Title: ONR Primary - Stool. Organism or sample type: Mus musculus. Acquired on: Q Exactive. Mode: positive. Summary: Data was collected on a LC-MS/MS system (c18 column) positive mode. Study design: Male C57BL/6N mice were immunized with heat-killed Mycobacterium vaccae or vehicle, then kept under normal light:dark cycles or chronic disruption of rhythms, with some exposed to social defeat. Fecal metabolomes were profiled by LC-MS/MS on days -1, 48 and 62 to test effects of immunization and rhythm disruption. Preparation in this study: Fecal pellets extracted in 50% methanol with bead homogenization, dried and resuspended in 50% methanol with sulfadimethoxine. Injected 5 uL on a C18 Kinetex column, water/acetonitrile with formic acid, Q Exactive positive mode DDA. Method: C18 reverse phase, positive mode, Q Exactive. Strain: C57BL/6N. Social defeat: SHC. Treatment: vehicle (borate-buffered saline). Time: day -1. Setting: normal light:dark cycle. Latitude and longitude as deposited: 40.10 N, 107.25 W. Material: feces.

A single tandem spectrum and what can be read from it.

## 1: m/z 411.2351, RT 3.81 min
50.937 40
109.101 46 C8H13+
162.950 49
169.823 54
177.055 233 C10H9O3+
349.236 63 C19H34NaO4+ (loss of CH2O3)
393.225 186 C20H34NaO6+ (loss of H2O)
411.235 999 precursor
Tentative composition C20H36NaO7+. Estimated probability 0.65.
